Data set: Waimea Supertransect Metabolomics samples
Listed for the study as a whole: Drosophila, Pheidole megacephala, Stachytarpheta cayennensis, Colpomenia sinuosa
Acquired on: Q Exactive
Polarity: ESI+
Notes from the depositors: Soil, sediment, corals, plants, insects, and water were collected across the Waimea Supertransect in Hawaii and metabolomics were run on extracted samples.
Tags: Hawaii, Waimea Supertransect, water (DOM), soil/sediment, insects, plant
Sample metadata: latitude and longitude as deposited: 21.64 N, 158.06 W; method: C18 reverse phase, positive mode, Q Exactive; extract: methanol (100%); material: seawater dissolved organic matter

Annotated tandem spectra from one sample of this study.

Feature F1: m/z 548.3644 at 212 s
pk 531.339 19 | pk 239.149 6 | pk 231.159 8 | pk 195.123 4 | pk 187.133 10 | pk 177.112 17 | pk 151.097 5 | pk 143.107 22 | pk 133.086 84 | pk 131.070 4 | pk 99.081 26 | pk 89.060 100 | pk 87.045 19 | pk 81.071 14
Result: Ion C24H54NO12+, likely [M+NH4]+ of C24H50O12; structure open. Class: Organooxygen compounds. Confidence 0.99.

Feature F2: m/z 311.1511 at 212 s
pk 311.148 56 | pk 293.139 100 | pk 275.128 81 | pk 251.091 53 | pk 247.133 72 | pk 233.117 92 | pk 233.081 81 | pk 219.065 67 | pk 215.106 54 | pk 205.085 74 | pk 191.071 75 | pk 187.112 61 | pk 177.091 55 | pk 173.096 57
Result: Ion C16H23O6+, likely [M+H]+ of C16H22O6; structure open. Confidence 0.95.

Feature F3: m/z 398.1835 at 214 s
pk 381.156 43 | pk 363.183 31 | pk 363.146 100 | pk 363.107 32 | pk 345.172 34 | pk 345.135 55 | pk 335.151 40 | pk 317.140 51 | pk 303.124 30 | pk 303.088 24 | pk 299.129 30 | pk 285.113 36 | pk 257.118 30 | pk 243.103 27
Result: Ion C19H28NO8+, likely [M+NH4]+ of C19H24O8; structure open. Confidence 0.96.

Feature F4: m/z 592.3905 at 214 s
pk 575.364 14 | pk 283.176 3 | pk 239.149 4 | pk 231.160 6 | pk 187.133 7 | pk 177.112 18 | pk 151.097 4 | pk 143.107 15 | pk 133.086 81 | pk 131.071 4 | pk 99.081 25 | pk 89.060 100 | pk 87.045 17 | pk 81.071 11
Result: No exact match. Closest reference: dodecaethylene glycol, OCCOCCOCCOCCOCCOCCOCCOCCOCCOCCOCCOCCO ([M+NH4]+ 564.3590), shifted by +28.0313 (+C2H4). That gives C26H54O13 ([M+NH4]+). Treat the relationship as a lead only.

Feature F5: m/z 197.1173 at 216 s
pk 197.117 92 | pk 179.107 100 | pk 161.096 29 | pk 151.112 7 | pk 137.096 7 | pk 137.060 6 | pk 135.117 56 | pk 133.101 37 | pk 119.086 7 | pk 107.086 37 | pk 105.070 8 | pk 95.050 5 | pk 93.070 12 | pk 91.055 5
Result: [M+H]+, C11H16O3, CC1(C)CC(O)CC2(C)OC(=O)C=C12, Loliolide [level 2]. Compound class: Benzofurans.

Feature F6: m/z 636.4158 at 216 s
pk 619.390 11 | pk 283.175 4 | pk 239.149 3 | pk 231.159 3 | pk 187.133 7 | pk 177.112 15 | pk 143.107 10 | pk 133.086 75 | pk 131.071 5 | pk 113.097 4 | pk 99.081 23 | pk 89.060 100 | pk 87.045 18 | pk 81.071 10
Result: Ion C28H62NO14+, likely [M+NH4]+ of C28H58O14; structure open. Confidence 0.99.

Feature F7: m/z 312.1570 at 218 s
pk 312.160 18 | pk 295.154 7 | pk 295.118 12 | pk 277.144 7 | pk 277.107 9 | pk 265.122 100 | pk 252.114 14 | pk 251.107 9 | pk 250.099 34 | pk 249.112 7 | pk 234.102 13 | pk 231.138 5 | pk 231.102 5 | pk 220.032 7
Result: Unassigned.

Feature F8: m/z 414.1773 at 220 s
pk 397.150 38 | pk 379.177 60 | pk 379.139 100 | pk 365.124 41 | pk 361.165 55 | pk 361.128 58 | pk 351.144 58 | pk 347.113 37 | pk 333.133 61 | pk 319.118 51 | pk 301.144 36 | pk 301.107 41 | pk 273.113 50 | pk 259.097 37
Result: Ion C19H28NO9+, likely [M+NH4]+ of C19H24O9; structure open. Confidence 0.97.

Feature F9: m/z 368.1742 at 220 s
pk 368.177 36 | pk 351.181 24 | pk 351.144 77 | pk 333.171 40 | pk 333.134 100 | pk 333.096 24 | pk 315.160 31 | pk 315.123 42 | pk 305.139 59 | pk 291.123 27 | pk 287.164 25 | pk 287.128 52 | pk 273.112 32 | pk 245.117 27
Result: Unassigned.

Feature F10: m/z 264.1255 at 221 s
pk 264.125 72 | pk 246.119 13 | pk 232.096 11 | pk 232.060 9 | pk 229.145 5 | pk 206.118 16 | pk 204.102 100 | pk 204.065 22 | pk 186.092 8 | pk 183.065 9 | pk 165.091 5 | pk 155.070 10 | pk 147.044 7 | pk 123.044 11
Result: Unknown.

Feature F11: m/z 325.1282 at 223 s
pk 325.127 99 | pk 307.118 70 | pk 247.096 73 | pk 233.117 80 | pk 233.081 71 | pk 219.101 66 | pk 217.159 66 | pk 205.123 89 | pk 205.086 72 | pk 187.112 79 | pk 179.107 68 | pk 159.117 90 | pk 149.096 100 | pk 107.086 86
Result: Unknown.

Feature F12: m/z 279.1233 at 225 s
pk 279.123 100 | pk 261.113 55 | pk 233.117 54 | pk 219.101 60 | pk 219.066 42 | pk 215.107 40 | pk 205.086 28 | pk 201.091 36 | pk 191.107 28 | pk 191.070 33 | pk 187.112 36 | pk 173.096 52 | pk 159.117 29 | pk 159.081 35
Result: Ion formula C15H19O5+; adduct and structure open. Confidence 1.00.

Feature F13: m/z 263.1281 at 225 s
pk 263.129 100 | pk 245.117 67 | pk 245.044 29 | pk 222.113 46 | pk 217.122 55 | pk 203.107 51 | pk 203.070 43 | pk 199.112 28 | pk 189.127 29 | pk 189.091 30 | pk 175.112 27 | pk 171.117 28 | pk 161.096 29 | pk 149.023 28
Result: Ion formula C15H19O4+; adduct and structure open. Confidence 1.00.

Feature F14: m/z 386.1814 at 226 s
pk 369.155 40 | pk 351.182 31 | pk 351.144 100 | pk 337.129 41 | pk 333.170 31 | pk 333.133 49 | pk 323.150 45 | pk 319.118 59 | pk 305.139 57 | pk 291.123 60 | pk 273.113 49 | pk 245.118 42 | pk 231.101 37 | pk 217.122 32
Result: Ion C18H28NO8+, likely [M+NH4]+ of C18H24O8; structure open. Confidence 0.97.

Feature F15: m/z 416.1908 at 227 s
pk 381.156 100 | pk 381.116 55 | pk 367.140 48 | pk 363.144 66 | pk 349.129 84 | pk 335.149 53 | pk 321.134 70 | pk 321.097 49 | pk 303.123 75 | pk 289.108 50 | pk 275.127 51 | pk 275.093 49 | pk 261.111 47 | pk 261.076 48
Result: Ion C19H30NO9+, likely [M+NH4]+ of C19H26O9; structure open. Confidence 0.96.

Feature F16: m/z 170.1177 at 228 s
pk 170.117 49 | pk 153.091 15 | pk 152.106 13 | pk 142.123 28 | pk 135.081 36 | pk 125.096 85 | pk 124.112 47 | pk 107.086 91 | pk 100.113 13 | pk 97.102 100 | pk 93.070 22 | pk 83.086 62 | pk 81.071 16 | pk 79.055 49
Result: Ion formula C9H16NO2+; adduct and structure open. Possibly formed in the source. Confidence 1.00.

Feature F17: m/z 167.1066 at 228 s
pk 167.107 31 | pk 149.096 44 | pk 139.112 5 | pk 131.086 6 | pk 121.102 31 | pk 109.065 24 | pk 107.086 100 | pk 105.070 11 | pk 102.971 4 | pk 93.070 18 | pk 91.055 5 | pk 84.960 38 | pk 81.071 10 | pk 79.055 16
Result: Ion formula C10H15O2+; adduct and structure open. Confidence 1.00.

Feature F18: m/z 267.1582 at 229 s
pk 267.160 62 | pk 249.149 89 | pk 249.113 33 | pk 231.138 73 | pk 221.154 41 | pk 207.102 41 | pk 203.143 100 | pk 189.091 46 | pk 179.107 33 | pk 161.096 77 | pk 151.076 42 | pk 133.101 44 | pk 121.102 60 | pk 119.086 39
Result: Ion formula C15H23O4+; adduct and structure open. Class: Prenol lipids. Confidence 1.00.

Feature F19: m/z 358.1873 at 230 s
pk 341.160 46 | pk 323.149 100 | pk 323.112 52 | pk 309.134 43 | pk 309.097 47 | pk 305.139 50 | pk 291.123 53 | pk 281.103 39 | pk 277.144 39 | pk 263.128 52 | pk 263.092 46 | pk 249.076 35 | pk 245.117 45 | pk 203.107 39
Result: Ion C17H28NO7+, likely [M+NH4]+ of C17H24O7; structure open. Class: Prenol lipids. Confidence 0.99.

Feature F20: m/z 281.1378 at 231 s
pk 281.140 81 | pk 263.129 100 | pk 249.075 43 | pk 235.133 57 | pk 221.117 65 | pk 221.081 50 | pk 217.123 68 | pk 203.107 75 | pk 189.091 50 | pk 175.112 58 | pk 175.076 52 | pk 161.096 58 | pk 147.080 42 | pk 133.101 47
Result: Ion formula C15H21O5+; adduct and structure open. Confidence 1.00.
